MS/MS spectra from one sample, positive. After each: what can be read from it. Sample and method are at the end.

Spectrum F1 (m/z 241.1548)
112.0755 202 C6H10NO+
122.0962 285 C8H12N+
123.0803 54 C8H11O+
130.0861 67 C6H12NO2+
140.1069 323
164.1069 124 C10H14NO+ loss of C2H7NO2
181.1335 438
182.1174 215
199.1439 999 C10H19N2O2+ loss of C2H2O
223.1438 126 C12H19N2O2+ loss of H2O
Assignment: The ion is C12H21N2O3+. RT 19.2 min.

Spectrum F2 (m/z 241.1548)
112.0755 220 C6H10NO+
122.0963 285 C8H12N+
123.0803 56 C8H11O+
130.0862 62 C6H12NO2+
140.1070 342
164.1069 110 C10H14NO+ loss of C2H7NO2
181.1335 466
182.1175 193
199.1441 999 C10H19N2O2+ loss of C2H2O
223.1441 150 C12H19N2O2+ loss of H2O
Assignment: The ion is C12H21N2O3+. RT 17.8 min.

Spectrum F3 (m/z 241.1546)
112.0755 241 C6H10NO+
122.0962 300 C8H12N+
123.0803 59 C8H11O+
130.0862 71 C6H12NO2+
140.1069 321
164.1069 111 C10H14NO+ loss of C2H7NO2
181.1335 458
182.1174 186
199.1440 999 C10H19N2O2+ loss of C2H2O
223.1438 138 C12H19N2O2+ loss of H2O
Assignment: The ion is C12H21N2O3+. RT 18.6 min.

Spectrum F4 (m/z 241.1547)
112.0752 217 C6H10NO+
122.0959 285 C8H12N+
130.0858 57 C6H12NO2+
139.1226 52
140.1066 321
164.1065 103 C10H14NO+ loss of C2H7NO2
181.1330 431
182.1169 186
199.1434 999 C10H19N2O2+ loss of C2H2O
223.1434 138 C12H19N2O2+ loss of H2O
Assignment: The ion is C12H21N2O3+. RT 19.0 min.

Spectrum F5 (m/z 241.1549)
112.0754 219 C6H10NO+
122.0961 270 C8H12N+
123.0802 52 C8H11O+
130.0861 61 C6H12NO2+
140.1068 326
164.1068 122 C10H14NO+ loss of C2H7NO2
181.1334 451
182.1172 202
199.1438 999 C10H19N2O2+ loss of C2H2O
223.1438 150 C12H19N2O2+ loss of H2O
Assignment: The ion is C12H21N2O3+. RT 18.6 min.

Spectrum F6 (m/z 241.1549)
112.0757 253 C6H10NO+
122.0965 304 C8H12N+
123.0805 62 C8H11O+
130.0864 66 C6H12NO2+
140.1072 366
164.1072 127 C10H14NO+ loss of C2H7NO2
181.1338 480
182.1178 211
199.1443 999 C10H19N2O2+ loss of C2H2O
223.1444 152 C12H19N2O2+ loss of H2O
Assignment: The ion is C12H21N2O3+. RT 19.2 min.

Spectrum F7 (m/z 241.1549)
112.0756 232 C6H10NO+
122.0964 300 C8H12N+
123.0804 51 C8H11O+
130.0863 65 C6H12NO2+
140.1071 331
164.1071 114 C10H14NO+ loss of C2H7NO2
181.1337 477
182.1176 200
199.1442 999 C10H19N2O2+ loss of C2H2O
223.1443 139 C12H19N2O2+ loss of H2O
Assignment: The ion is C12H21N2O3+. RT 18.2 min.

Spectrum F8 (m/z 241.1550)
112.0756 240 C6H10NO+
122.0964 317 C8H12N+
130.0863 64 C6H12NO2+
139.1231 56
140.1071 355
164.1071 113 C10H14NO+ loss of C2H7NO2
181.1337 467
182.1177 207
199.1442 999 C10H19N2O2+ loss of C2H2O
223.1444 130 C12H19N2O2+ loss of H2O
Assignment: The ion is C12H21N2O3+. RT 18.3 min.

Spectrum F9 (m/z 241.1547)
112.0762 240 C6H10NO+
122.0970 310 C8H12N+
130.0870 61 C6H12NO2+
139.1238 56
140.1078 338
164.1079 109 C10H14NO+ loss of C2H7NO2
181.1346 473
182.1186 194
199.1452 999 C10H19N2O2+ loss of C2H2O
223.1454 147 C12H19N2O2+ loss of H2O
Assignment: The ion is C12H21N2O3+. RT 18.9 min.

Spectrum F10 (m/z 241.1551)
112.0751 245 C6H10NO+
122.0958 294 C8H12N+
130.0857 60 C6H12NO2+
139.1224 51
140.1064 351
164.1064 96 C10H14NO+ loss of C2H7NO2
181.1329 454
182.1168 180
199.1433 999 C10H19N2O2+ loss of C2H2O
223.1433 123 C12H19N2O2+ loss of H2O
Assignment: The ion is C12H21N2O3+. RT 18.0 min.

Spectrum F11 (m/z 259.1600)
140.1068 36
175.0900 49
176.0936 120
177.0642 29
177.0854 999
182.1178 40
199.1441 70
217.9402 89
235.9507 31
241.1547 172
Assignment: Unknown. RT 19.1 min.

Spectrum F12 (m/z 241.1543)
112.0757 255 C6H10NO+
122.0965 323 C8H12N+
123.0805 53 C8H11O+
139.1233 64
140.1072 357
164.1072 103 C10H14NO+ loss of C2H7NO2
181.1339 473
182.1178 200
199.1444 999 C10H19N2O2+ loss of C2H2O
223.1445 143 C12H19N2O2+ loss of H2O
Assignment: The ion is C12H21N2O3+. RT 18.3 min.

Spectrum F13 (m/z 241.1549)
112.0756 263 C6H10NO+
122.0964 308 C8H12N+
130.0862 68 C6H12NO2+
139.1230 63
140.1071 371
164.1071 114 C10H14NO+ loss of C2H7NO2
181.1337 491
182.1176 210
199.1442 999 C10H19N2O2+ loss of C2H2O
223.1443 140 C12H19N2O2+ loss of H2O
Assignment: The ion is C12H21N2O3+. RT 19.1 min.

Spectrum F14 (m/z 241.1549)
112.0755 240 C6H10NO+
122.0962 332 C8H12N+
123.0803 57 C8H11O+
130.0860 67 C6H12NO2+
140.1069 348
164.1069 114 C10H14NO+ loss of C2H7NO2
181.1335 464
182.1174 202
199.1440 999 C10H19N2O2+ loss of C2H2O
223.1440 152 C12H19N2O2+ loss of H2O
Assignment: The ion is C12H21N2O3+. RT 19.1 min.

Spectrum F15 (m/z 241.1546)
112.0757 244 C6H10NO+
122.0965 309 C8H12N+
123.0804 58 C8H11O+
130.0865 61 C6H12NO2+
140.1072 357
164.1072 113 C10H14NO+ loss of C2H7NO2
181.1339 481
182.1178 192
199.1443 999 C10H19N2O2+ loss of C2H2O
223.1445 141 C12H19N2O2+ loss of H2O
Assignment: The ion is C12H21N2O3+. RT 18.7 min.

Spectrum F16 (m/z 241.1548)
112.0757 211 C6H10NO+
122.0965 304 C8H12N+
123.0805 53 C8H11O+
130.0864 62 C6H12NO2+
140.1071 353
164.1072 107 C10H14NO+ loss of C2H7NO2
181.1338 471
182.1177 196
199.1443 999 C10H19N2O2+ loss of C2H2O
223.1442 138 C12H19N2O2+ loss of H2O
Assignment: The ion is C12H21N2O3+. RT 19.3 min.

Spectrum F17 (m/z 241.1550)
112.0753 234 C6H10NO+
122.0960 288 C8H12N+
123.0801 55 C8H11O+
130.0861 68 C6H12NO2+
140.1067 331
164.1066 113 C10H14NO+ loss of C2H7NO2
181.1332 444
182.1171 197
199.1437 999 C10H19N2O2+ loss of C2H2O
223.1437 133 C12H19N2O2+ loss of H2O
Assignment: The ion is C12H21N2O3+. RT 18.8 min.

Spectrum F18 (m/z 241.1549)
112.0754 247 C6H10NO+
122.0962 302 C8H12N+
130.0861 63 C6H12NO2+
139.1228 57
140.1068 362
164.1069 108 C10H14NO+ loss of C2H7NO2
181.1333 433
182.1173 198
199.1438 999 C10H19N2O2+ loss of C2H2O
223.1438 128 C12H19N2O2+ loss of H2O
Assignment: The ion is C12H21N2O3+. RT 18.7 min.

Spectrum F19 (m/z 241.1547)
112.0754 220 C6H10NO+
122.0961 301 C8H12N+
130.0861 56 C6H12NO2+
140.1068 382
142.0860 56 C7H12NO2+ loss of C5H9NO
164.1068 104 C10H14NO+ loss of C2H7NO2
181.1333 492
182.1172 209
199.1438 999 C10H19N2O2+ loss of C2H2O
223.1438 147 C12H19N2O2+ loss of H2O
Assignment: The ion is C12H21N2O3+. RT 18.9 min.

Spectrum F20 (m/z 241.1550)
112.0755 235 C6H10NO+
122.0962 302 C8H12N+
130.0862 62 C6H12NO2+
139.1229 52
140.1069 343
164.1069 128 C10H14NO+ loss of C2H7NO2
181.1335 439
182.1173 201
199.1440 999 C10H19N2O2+ loss of C2H2O
223.1438 139 C12H19N2O2+ loss of H2O
Assignment: The ion is C12H21N2O3+. RT 18.8 min.

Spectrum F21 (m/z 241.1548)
112.0756 247 C6H10NO+
122.0963 293 C8H12N+
130.0863 69 C6H12NO2+
139.1230 56
140.1070 354
164.1070 112 C10H14NO+ loss of C2H7NO2
181.1336 464
182.1175 199
199.1441 999 C10H19N2O2+ loss of C2H2O
223.1440 132 C12H19N2O2+ loss of H2O
Assignment: The ion is C12H21N2O3+. RT 18.3 min.

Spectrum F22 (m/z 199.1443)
112.0756 128 C6H10NO+ loss of C4H9NO
114.0912 155 C6H12NO+ loss of C4H7NO
122.0963 495 C8H12N+ loss of C2H7NO2
139.1230 219
140.1070 999
142.0862 92 C7H12NO2+ loss of C3H7N
157.1332 76 C8H17N2O+ loss of C2H2O
171.1493 220 C9H19N2O+ loss of CO
181.1335 248
182.1174 92
Assignment: The ion is C10H19N2O2+. Co-elutes with F21, which gives this ion as a fragment: possibly formed in the source. RT 18.3 min.

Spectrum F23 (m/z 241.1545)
112.0756 232 C6H10NO+
122.0964 297 C8H12N+
130.0862 72 C6H12NO2+
139.1231 53
140.1071 353
164.1071 112 C10H14NO+ loss of C2H7NO2
181.1337 473
182.1176 189
199.1442 999 C10H19N2O2+ loss of C2H2O
223.1442 147 C12H19N2O2+ loss of H2O
Assignment: The ion is C12H21N2O3+. RT 18.1 min.

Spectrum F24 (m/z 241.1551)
112.0757 246 C6H10NO+
122.0965 296 C8H12N+
123.0805 59 C8H11O+
130.0864 74 C6H12NO2+
140.1072 335
164.1071 119 C10H14NO+ loss of C2H7NO2
181.1338 482
182.1178 197
199.1444 999 C10H19N2O2+ loss of C2H2O
223.1444 139 C12H19N2O2+ loss of H2O
Assignment: The ion is C12H21N2O3+. RT 19.4 min.

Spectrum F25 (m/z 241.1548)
112.0756 231 C6H10NO+
122.0963 285 C8H12N+
123.0803 56 C8H11O+
130.0862 60 C6H12NO2+
140.1070 335
164.1069 105 C10H14NO+ loss of C2H7NO2
181.1336 475
182.1176 198
199.1441 999 C10H19N2O2+ loss of C2H2O
223.1441 132 C12H19N2O2+ loss of H2O
Assignment: The ion is C12H21N2O3+. RT 18.0 min.

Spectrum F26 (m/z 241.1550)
112.0755 242 C6H10NO+
122.0963 293 C8H12N+
123.0803 60 C8H11O+
130.0862 57 C6H12NO2+
140.1070 353
164.1070 121 C10H14NO+ loss of C2H7NO2
181.1335 480
182.1175 187
199.1441 999 C10H19N2O2+ loss of C2H2O
223.1441 142 C12H19N2O2+ loss of H2O
Assignment: The ion is C12H21N2O3+. RT 18.6 min.

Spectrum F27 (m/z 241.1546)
112.0752 233 C6H10NO+
122.0960 298 C8H12N+
130.0859 64 C6H12NO2+
139.1227 60
140.1066 323
164.1066 122 C10H14NO+ loss of C2H7NO2
181.1331 437
182.1170 211
199.1436 999 C10H19N2O2+ loss of C2H2O
223.1436 123 C12H19N2O2+ loss of H2O
Assignment: The ion is C12H21N2O3+. RT 18.2 min.

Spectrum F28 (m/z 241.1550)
112.0756 238 C6H10NO+
122.0964 280 C8H12N+
123.0805 53 C8H11O+
130.0863 65 C6H12NO2+
140.1070 346
164.1071 115 C10H14NO+ loss of C2H7NO2
181.1337 455
182.1176 196
199.1442 999 C10H19N2O2+ loss of C2H2O
223.1441 133 C12H19N2O2+ loss of H2O
Assignment: The ion is C12H21N2O3+. RT 19.1 min.

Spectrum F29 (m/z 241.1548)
112.0754 236 C6H10NO+
122.0961 277 C8H12N+
130.0861 68 C6H12NO2+
140.1068 333
142.0860 57 C7H12NO2+ loss of C5H9NO
164.1068 114 C10H14NO+ loss of C2H7NO2
181.1334 459
182.1173 200
199.1438 999 C10H19N2O2+ loss of C2H2O
223.1438 128 C12H19N2O2+ loss of H2O
Assignment: The ion is C12H21N2O3+. RT 18.4 min.

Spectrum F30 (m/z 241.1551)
112.0756 230 C6H10NO+
122.0964 290 C8H12N+
123.0804 67 C8H11O+
130.0863 69 C6H12NO2+
140.1072 335
164.1072 121 C10H14NO+ loss of C2H7NO2
181.1338 451
182.1177 210
199.1443 999 C10H19N2O2+ loss of C2H2O
223.1443 143 C12H19N2O2+ loss of H2O
Assignment: The ion is C12H21N2O3+. RT 19.2 min.

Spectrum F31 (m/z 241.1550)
112.0757 237 C6H10NO+
122.0965 300 C8H12N+
123.0804 62 C8H11O+
130.0864 70 C6H12NO2+
140.1071 338
164.1073 125 C10H14NO+ loss of C2H7NO2
181.1338 456
182.1177 209
199.1443 999 C10H19N2O2+ loss of C2H2O
223.1444 136 C12H19N2O2+ loss of H2O
Assignment: The ion is C12H21N2O3+. RT 18.7 min.

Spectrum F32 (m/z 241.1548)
112.0753 219 C6H10NO+
122.0960 303 C8H12N+
130.0860 65 C6H12NO2+
139.1226 53
140.1067 337
164.1067 108 C10H14NO+ loss of C2H7NO2
181.1332 451
182.1171 189
199.1437 999 C10H19N2O2+ loss of C2H2O
223.1435 143 C12H19N2O2+ loss of H2O
Assignment: The ion is C12H21N2O3+. RT 18.8 min.

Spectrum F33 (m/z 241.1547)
112.0756 241 C6H10NO+
122.0964 307 C8H12N+
130.0862 59 C6H12NO2+
140.1071 339
164.1070 107 C10H14NO+ loss of C2H7NO2
181.1337 516
182.1175 193
182.1622 53
199.1442 999 C10H19N2O2+ loss of C2H2O
223.1441 152 C12H19N2O2+ loss of H2O
Assignment: The ion is C12H21N2O3+. RT 17.9 min.

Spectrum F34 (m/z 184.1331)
112.0760 41 C6H10NO+ loss of C4H8O
124.0760 40 C7H10NO+ loss of C3H8O
124.1124 110 C8H14N+ loss of C2H4O2
125.0963 999 C8H13O+ loss of C2H5NO
126.0914 78 C7H12NO+ loss of C3H6O
140.1065 30
142.0866 71 C7H12NO2+ loss of C3H6
142.1229 176 C8H16NO+ loss of C2H2O
143.1062 24
166.1230 217 C10H16NO+ loss of H2O
Assignment: The ion is C10H18NO2+. RT 18.7 min.

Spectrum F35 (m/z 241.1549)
112.0757 221 C6H10NO+
122.0965 301 C8H12N+
130.0863 58 C6H12NO2+
139.1231 56
140.1072 356
164.1072 115 C10H14NO+ loss of C2H7NO2
181.1337 466
182.1177 213
199.1443 999 C10H19N2O2+ loss of C2H2O
223.1442 137 C12H19N2O2+ loss of H2O
Assignment: The ion is C12H21N2O3+. RT 18.2 min.

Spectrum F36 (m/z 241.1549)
112.0754 226 C6H10NO+
122.0961 298 C8H12N+
130.0860 60 C6H12NO2+
139.1227 50
140.1068 352
164.1068 112 C10H14NO+ loss of C2H7NO2
181.1333 431
182.1173 197
199.1438 999 C10H19N2O2+ loss of C2H2O
223.1437 140 C12H19N2O2+ loss of H2O
Assignment: The ion is C12H21N2O3+. RT 17.9 min.

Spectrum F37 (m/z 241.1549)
112.0755 248 C6H10NO+
122.0962 292 C8H12N+
130.0861 68 C6H12NO2+
140.1069 350
142.0862 56 C7H12NO2+ loss of C5H9NO
164.1069 113 C10H14NO+ loss of C2H7NO2
181.1335 483
182.1174 220
199.1440 999 C10H19N2O2+ loss of C2H2O
223.1441 136 C12H19N2O2+ loss of H2O
Assignment: The ion is C12H21N2O3+. RT 18.4 min.

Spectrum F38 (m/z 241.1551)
112.0755 234 C6H10NO+
122.0962 306 C8H12N+
123.0803 60 C8H11O+
130.0862 67 C6H12NO2+
140.1069 371
164.1069 104 C10H14NO+ loss of C2H7NO2
181.1335 483
182.1175 209
199.1440 999 C10H19N2O2+ loss of C2H2O
223.1439 153 C12H19N2O2+ loss of H2O
Assignment: The ion is C12H21N2O3+. RT 18.5 min.

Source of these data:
Organism or sample type: Actinomycetes
Sample: extract: ethyl acetate
Title: T ISH SEVEN STRAIN MODELLING
